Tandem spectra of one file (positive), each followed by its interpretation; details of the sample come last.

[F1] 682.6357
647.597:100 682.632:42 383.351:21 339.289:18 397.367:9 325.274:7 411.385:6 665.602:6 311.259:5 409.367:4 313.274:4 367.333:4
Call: diacylglycerol; DG 39:1; C42H80O5; [M+NH4]+. Sum composition; the individual chains are not resolved. Retention time: 550 s.
Peak assignments: 311.259 C19H35O3+; 313.274 C19H37O3+; 325.274 C20H37O3+; 339.289 C21H39O3+; 383.351 C24H47O3+; 397.367 C25H49O3+; 409.367 C26H49O3+; 411.385 C26H51O3+; 647.597 C42H79O4+ loss of H2O + NH3; 682.632 C42H84NO5+ (precursor)

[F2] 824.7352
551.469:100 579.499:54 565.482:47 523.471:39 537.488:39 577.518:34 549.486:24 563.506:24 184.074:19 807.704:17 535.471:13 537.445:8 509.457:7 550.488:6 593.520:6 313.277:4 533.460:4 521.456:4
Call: Ion formula C50H98NO7+; adduct and structure open. Confidence 0.92. Retention time: 556 s.
Peak assignments: 184.074 C9H12O4+•; 509.457 C32H61O4+; 521.456 C33H61O4+; 523.471 C33H63O4+; 535.471 C34H63O4+; 537.488 C34H65O4+; 549.486 C35H65O4+; 551.469 C34H63O5+; 563.506 C36H67O4+; 565.482 C35H65O5+; 577.518 C37H69O4+; 579.499 C36H67O5+; 807.704 C50H95O7+ loss of NH3

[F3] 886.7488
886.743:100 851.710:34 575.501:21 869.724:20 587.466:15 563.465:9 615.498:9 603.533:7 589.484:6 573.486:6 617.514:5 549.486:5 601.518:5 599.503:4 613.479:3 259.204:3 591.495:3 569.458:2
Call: Ion formula C53H101NNaO7+; adduct and structure open. This ion alone may not settle the call. Confidence 0.94. Retention time: 556 s.
Peak assignments: 259.204 C16H28NaO+; 569.458 C35H62NaO4+; 587.466 C35H64NaO5+; 591.495 C35H68NaO5+; 599.503 C37H68NaO4+; 613.479 C37H66NaO5+; 615.498 C37H68NaO5+; 869.724 C53H98NaO7+ loss of NH3; 886.743 C53H101NNaO7+ (precursor)

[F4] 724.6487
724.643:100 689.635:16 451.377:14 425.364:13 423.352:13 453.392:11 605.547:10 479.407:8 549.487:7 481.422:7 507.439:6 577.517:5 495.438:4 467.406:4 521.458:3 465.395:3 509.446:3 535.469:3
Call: The ion is best explained as C44H86NO6+. Retention time: 567 s.
Peak assignments: 425.364 C26H49O4+; 451.377 C28H51O4+; 453.392 C28H53O4+; 465.395 C29H53O4+; 507.439 C32H59O4+; 521.458 C33H61O4+; 549.487 C35H65O4+; 577.517 C37H69O4+; 689.635 C44H83NO4+•; 724.643 C44H86NO6+ (precursor)

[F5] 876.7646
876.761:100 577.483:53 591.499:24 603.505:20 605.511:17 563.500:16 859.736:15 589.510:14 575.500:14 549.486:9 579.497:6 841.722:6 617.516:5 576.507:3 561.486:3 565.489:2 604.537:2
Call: Ion formula C54H102NO7+; adduct and structure open. Confidence 0.95. Retention time: 568 s.
Peak assignments: 549.486 C35H65O4+; 561.486 C36H65O4+; 577.483 C36H65O5+; 579.497 C36H67O5+; 589.510 C37H67NO4+•; 591.499 C37H67O5+; 605.511 C38H69O5+; 617.516 C39H69O5+; 859.736 C54H99O7+ loss of NH3; 876.761 C54H102NO7+ (precursor)

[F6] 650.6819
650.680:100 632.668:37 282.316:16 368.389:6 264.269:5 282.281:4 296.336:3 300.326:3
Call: C43H88NO2+; most likely C43H87NO2 as [M+H]+. No structure assigned. Class: Sphingolipids. Confidence 0.94. Retention time: 570 s.
Possible structures for C43H87NO2 [M+H]+ (probability): CCCCCCCCCCCCCCCCCCCCCCCC(=O)NC(CC)C(O)CCCCCCCCCCCCCCC (in silico) 8%; CCCCCCCCCCCCCCCCCCCCCCCC(=O)NC(C)C(O)CCCCCCCCCCCCCCCC (in silico) 7%; none of these 85%
Peak assignments: 264.269 C18H34N+; 282.281 C18H36NO+; 282.316 C19H40N+; 300.326 C19H42NO+; 368.389 C24H50NO+; 632.668 C43H86NO+ loss of H2O; 650.680 C43H88NO2+ (precursor)

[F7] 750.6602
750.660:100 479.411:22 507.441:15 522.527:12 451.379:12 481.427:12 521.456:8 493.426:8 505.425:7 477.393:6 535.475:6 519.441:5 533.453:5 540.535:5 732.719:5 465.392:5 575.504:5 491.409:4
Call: Ion formula C46H88NO6+; adduct and structure open. Confidence 0.99. Retention time: 570 s.
Peak assignments: 451.379 C28H51O4+; 465.392 C29H53O4+; 477.393 C30H53O4+; 479.411 C30H55O4+; 481.427 C30H57O4+; 491.409 C31H55O4+; 493.426 C31H57O4+; 505.425 C32H57O4+; 507.441 C32H59O4+; 519.441 C33H59O4+; 521.456 C33H61O4+; 522.527 C34H68NO2+; 535.475 C34H63O4+; 540.535 C34H70NO3+; 575.504 C37H67O4+; 750.660 C46H88NO6+ (precursor)

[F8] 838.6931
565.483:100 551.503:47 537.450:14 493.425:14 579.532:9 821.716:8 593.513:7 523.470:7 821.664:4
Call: C53H92NO6+; most likely C53H88O6 as [M+NH4]+. No structure assigned. Confidence 0.98. Retention time: 573 s.
Peak assignments: 493.425 C31H57O4+; 523.470 C33H63O4+; 537.450 C33H61O5+; 551.503 C35H67O4+; 565.483 C35H65O5+; 579.532 C37H71O4+; 593.513 C37H69O5+; 821.664 C53H89O6+ loss of NH3

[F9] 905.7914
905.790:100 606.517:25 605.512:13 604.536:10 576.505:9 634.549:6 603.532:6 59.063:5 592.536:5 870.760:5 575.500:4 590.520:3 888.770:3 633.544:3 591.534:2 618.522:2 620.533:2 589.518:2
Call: Ion formula C55H105N2O7+; adduct and structure open. This ion alone may not settle the call. Confidence 0.96. Retention time: 574 s.
Peak assignments: 575.500 C32H67N2O6+; 870.760 C55H100NO6+ loss of H2O + NH3; 888.770 C55H102NO7+ loss of NH3; 905.790 C55H105N2O7+ (precursor)

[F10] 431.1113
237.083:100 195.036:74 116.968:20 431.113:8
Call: Unknown. Retention time: 575 s.

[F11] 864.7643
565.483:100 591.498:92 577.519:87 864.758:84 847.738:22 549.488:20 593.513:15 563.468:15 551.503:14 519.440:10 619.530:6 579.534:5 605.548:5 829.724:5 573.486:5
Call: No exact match. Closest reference: TG 49:1 ([M+NH4]+ 836.7702), shifted by +27.9949 (+CO). That gives C53H98O7 ([M+NH4]+). Treat the relationship as a lead only. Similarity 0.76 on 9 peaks. Retention time: 576 s.
Peak assignments: 549.488 C35H65O4+; 551.503 C35H67O4+; 563.468 C35H63O5+; 565.483 C35H65O5+; 577.519 C37H69O4+; 591.498 C37H67O5+; 593.513 C37H69O5+; 619.530 C39H71O5+; 864.758 C53H102NO7+ (precursor)

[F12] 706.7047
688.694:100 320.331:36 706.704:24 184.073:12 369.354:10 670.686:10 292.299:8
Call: C46H92NO3+; most likely C46H91NO3 as [M+H]+. No structure assigned. Class: Sphingolipids. Confidence 0.99. Retention time: 581 s.
Peak assignments: 292.299 C20H38N+; 320.331 C22H42N+; 369.354 C27H45+; 670.686 C46H88NO+ loss of 2 H2O; 688.694 C46H90NO2+ loss of H2O; 706.704 C46H92NO3+ (precursor)

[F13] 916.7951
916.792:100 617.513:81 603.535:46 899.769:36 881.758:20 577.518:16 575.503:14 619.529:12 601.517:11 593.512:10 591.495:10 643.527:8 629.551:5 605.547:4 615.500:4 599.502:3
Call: C57H106NO7+; most likely C57H102O7 as [M+NH4]+. No structure assigned. Confidence 0.99. Retention time: 582 s.
Peak assignments: 575.503 C37H67O4+; 577.518 C37H69O4+; 593.512 C37H69O5+; 599.502 C39H67O4+; 601.517 C39H69O4+; 603.535 C39H71O4+; 615.500 C39H67O5+; 617.513 C39H69O5+; 619.529 C39H71O5+; 629.551 C41H73O4+; 643.527 C41H71O5+; 881.758 C57H101O6+ loss of H2O + NH3; 899.769 C57H103O7+ loss of NH3; 916.792 C57H106NO7+ (precursor)

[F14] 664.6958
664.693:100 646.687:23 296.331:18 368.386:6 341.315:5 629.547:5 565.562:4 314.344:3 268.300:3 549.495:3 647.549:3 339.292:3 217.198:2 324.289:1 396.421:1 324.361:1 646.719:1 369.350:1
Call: C44H90NO2+; most likely C44H89NO2 as [M+H]+. No structure assigned. Confidence 0.91. Retention time: 582 s.
Possible structures for C44H89NO2 [M+H]+ (probability): CCCCCCCCCCCCCCCCCCCCCCCC(=O)NC(C)C(O)CCCCCCCCCCCCCCCCC (in silico) 6%; N-[(2S,3R)-3-hydroxyoctadecan-2-yl]hexacosanamide, CCCCCCCCCCCCCCCCCCCCCCCCCC(=O)NC(C)C(O)CCCCCCCCCCCCCCC 6%; CCCCCCCCCCCCCCCCCCCCCCCC(=O)NC(CCC)C(O)CCCCCCCCCCCCCCC (in silico) 3%; CCCCCCCCCCCCCCCCCCCCCCCC(=O)NC(CO)CCCCCCCCCCCCCCCCCC (in silico) 3%; none of these 82%
Peak assignments: 268.300 C18H38N+; 296.331 C20H42N+; 314.344 C20H44NO+; 396.421 C26H54NO+; 646.687 C44H88NO+ loss of H2O; 664.693 C44H90NO2+ (precursor)

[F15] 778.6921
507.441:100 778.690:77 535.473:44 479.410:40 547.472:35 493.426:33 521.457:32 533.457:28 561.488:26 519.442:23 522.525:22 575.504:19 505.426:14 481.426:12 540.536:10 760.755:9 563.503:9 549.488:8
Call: Ion formula C48H92NO6+; adduct and structure open. Confidence 1.00. Retention time: 585 s.
Peak assignments: 479.410 C30H55O4+; 481.426 C30H57O4+; 493.426 C31H57O4+; 505.426 C32H57O4+; 507.441 C32H59O4+; 519.442 C33H59O4+; 521.457 C33H61O4+; 522.525 C34H68NO2+; 533.457 C34H61O4+; 535.473 C34H63O4+; 540.536 C34H70NO3+; 547.472 C35H63O4+; 549.488 C35H65O4+; 561.488 C36H65O4+; 563.503 C36H67O4+; 575.504 C37H67O4+; 778.690 C48H92NO6+ (precursor)

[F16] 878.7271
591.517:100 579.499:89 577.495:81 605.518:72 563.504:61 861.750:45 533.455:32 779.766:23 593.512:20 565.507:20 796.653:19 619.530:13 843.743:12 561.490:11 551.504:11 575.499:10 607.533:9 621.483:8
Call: Ion formula C56H96NO6+; adduct and structure open. Confidence 0.96. Retention time: 586 s.
Peak assignments: 533.455 C34H61O4+; 551.504 C35H67O4+; 561.490 C36H65O4+; 563.504 C36H67O4+; 577.495 C40H65O2+; 579.499 C36H67O5+; 591.517 C41H67O2+; 593.512 C37H69O5+; 607.533 C38H71O5+; 619.530 C39H71O5+

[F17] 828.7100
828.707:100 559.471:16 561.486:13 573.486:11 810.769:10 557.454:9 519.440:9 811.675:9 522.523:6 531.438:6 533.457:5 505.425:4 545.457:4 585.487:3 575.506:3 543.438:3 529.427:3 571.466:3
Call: Ion formula C52H94NO6+; adduct and structure open. Class: Glycerolipids. Confidence 0.98. Retention time: 588 s.
Peak assignments: 505.425 C32H57O4+; 519.440 C33H59O4+; 522.523 C34H68NO2+; 529.427 C34H57O4+; 531.438 C34H59O4+; 533.457 C34H61O4+; 545.457 C35H61O4+; 559.471 C36H63O4+; 561.486 C36H65O4+; 573.486 C37H65O4+; 575.506 C37H67O4+; 585.487 C38H65O4+; 828.707 C52H94NO6+ (precursor)

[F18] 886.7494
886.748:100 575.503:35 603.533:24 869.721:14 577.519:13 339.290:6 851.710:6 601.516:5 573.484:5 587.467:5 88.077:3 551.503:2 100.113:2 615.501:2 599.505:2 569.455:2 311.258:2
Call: Tentative composition C55H100NO7+. Retention time: 588 s.
Peak assignments: 311.258 C19H35O3+; 339.290 C21H39O3+; 551.503 C35H67O4+; 569.455 C37H61O4+; 575.503 C37H67O4+; 577.519 C37H69O4+; 587.467 C37H63O5+; 599.505 C39H67O4+; 603.533 C39H71O4+; 615.501 C39H67O5+; 851.710 C55H95O6+ loss of H2O + NH3; 869.721 C55H97O7+ loss of NH3; 886.748 C55H100NO7+ (precursor)

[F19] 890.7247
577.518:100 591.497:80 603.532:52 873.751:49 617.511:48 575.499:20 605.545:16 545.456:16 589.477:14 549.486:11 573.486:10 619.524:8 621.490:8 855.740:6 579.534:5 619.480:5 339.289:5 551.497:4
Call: C57H96NO6+; most likely C57H92O6 as [M+NH4]+. No structure assigned. Confidence 0.92. Retention time: 589 s.
Peak assignments: 339.289 C21H39O3+; 545.456 C35H61O4+; 549.486 C35H65O4+; 573.486 C37H65O4+; 577.518 C37H69O4+; 579.534 C37H71O4+; 591.497 C37H67O5+; 617.511 C39H69O5+; 621.490 C41H65O4+

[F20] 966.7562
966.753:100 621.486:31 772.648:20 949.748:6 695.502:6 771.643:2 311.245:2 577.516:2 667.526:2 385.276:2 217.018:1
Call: Ion formula C63H100NO6+; adduct and structure open. Class: Glycerolipids. Confidence 0.94. Retention time: 589 s.
Peak assignments: 385.276 C25H37O3+; 621.486 C41H65O4+; 695.502 C47H67O4+; 771.643 C56H83O+; 772.648 C48H86NO6+; 949.748 C63H99NO5+•; 966.753 C63H100NO6+ (precursor)

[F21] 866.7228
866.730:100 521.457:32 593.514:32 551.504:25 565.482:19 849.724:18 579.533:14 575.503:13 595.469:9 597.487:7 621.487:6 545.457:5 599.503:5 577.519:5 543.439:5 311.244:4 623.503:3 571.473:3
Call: Ion formula C55H96NO6+; adduct and structure open. Confidence 0.98. Retention time: 592 s.
Peak assignments: 521.457 C33H61O4+; 543.439 C35H59O4+; 545.457 C35H61O4+; 551.504 C35H67O4+; 565.482 C35H65O5+; 571.473 C37H63O4+; 575.503 C37H67O4+; 577.519 C37H69O4+; 579.533 C37H71O4+; 593.514 C37H69O5+; 597.487 C39H65O4+; 599.503 C39H67O4+; 621.487 C41H65O4+; 623.503 C41H67O4+; 849.724 C55H95NO5+•; 866.730 C55H96NO6+ (precursor)

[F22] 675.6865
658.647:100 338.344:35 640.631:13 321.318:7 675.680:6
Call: No annotation. Retention time: 593 s.

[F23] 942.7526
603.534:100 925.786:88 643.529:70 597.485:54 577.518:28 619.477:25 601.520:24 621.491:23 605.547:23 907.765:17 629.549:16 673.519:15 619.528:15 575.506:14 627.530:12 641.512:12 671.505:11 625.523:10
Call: [M+NH4]+ of TG 58:11, C61H96O6 (rule-based lipid annotation). Retention time: 597 s.
Peak assignments: 575.506 C37H67O4+; 577.518 C37H69O4+; 597.485 C39H65O4+; 601.520 C39H69O4+; 603.534 C39H71O4+; 619.477 C41H63O4+; 621.491 C41H65O4+; 629.549 C41H73O4+; 641.512 C41H69O5+; 643.529 C41H71O5+; 671.505 C45H67O4+; 673.519 C45H69O4+

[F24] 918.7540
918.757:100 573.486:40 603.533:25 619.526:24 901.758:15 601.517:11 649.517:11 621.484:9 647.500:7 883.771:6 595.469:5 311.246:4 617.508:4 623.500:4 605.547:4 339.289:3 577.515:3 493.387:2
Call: Ion formula C59H100NO6+; adduct and structure open. Confidence 0.97. Retention time: 599 s.
Peak assignments: 339.289 C21H39O3+; 573.486 C37H65O4+; 601.517 C39H69O4+; 603.533 C39H71O4+; 649.517 C43H69O4+; 901.758 C59H99NO5+•; 918.757 C59H100NO6+ (precursor)

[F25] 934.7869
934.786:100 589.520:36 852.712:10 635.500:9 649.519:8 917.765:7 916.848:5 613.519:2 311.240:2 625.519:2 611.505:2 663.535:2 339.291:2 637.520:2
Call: Ion formula C60H104NO6+; adduct and structure open. Confidence 0.99. Retention time: 612 s.
Peak assignments: 339.291 C21H39O3+; 589.520 C38H69O4+; 611.505 C40H67O4+; 613.519 C40H69O4+; 625.519 C41H69O4+; 637.520 C42H69O4+; 649.519 C43H69O4+; 663.535 C44H71O4+; 852.712 C54H94NO6+ loss of C6H10; 917.765 C60H101O6+ loss of NH3; 934.786 C60H104NO6+ (precursor)

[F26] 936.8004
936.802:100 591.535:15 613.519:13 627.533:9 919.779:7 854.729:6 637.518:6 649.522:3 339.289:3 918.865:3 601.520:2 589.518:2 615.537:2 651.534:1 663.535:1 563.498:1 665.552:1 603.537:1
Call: Ion formula C60H106NO6+; adduct and structure open. Class: Glycerolipids. Confidence 0.99. Retention time: 625 s.
Peak assignments: 339.289 C21H39O3+; 589.518 C38H69O4+; 591.535 C38H71O4+; 601.520 C39H69O4+; 603.537 C39H71O4+; 613.519 C40H69O4+; 615.537 C40H71O4+; 627.533 C41H71O4+; 637.518 C42H69O4+; 649.522 C43H69O4+; 651.534 C43H71O4+; 663.535 C44H71O4+; 665.552 C44H73O4+; 854.729 C54H96NO6+ loss of C6H10; 919.779 C60H103O6+ loss of NH3; 936.802 C60H106NO6+ (precursor)

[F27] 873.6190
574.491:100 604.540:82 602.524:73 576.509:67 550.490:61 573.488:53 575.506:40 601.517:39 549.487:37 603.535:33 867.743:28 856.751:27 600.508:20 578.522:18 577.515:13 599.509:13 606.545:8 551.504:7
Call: No confident match or formula. Retention time: 632 s.

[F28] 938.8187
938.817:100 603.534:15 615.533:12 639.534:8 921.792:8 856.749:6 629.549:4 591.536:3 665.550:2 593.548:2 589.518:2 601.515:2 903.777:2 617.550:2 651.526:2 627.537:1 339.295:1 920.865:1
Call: Lipid: TG 57:6 (C60H104O6, [M+NH4]+). Retention time: 635 s.
Peak assignments: 589.518 C38H69O4+; 591.536 C38H71O4+; 593.548 C38H73O4+; 603.534 C39H71O4+; 615.533 C40H71O4+; 617.550 C40H73O4+; 627.537 C41H71O4+; 629.549 C41H73O4+; 639.534 C42H71O4+; 651.526 C42H69NO4+•; 665.550 C44H73O4+; 856.749 C55H100O6+•; 903.777 C60H103O5+ loss of H2O + NH3; 921.792 C60H105O6+ loss of NH3; 938.817 C60H108NO6+ (precursor)

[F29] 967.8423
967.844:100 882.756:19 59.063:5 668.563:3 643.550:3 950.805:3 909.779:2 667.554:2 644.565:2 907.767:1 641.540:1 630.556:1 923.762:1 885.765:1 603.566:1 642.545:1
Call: Ion formula C61H111N2O6+; adduct and structure open. This ion alone may not settle the call. Confidence 0.96. Retention time: 638 s.
Peak assignments: 642.545 C41H72NO4+; 644.565 C41H74NO4+; 668.563 C43H74NO4+; 882.756 C56H100NO6+ loss of C5H11N; 885.765 C55H101N2O6+ loss of C6H10; 909.779 C58H103NO6+•; 967.844 C61H111N2O6+ (precursor)

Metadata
Source: Homo sapiens
Run details: material: cultured liver cells; strain: Huh-7; method: positive mode QTOF
Dataset: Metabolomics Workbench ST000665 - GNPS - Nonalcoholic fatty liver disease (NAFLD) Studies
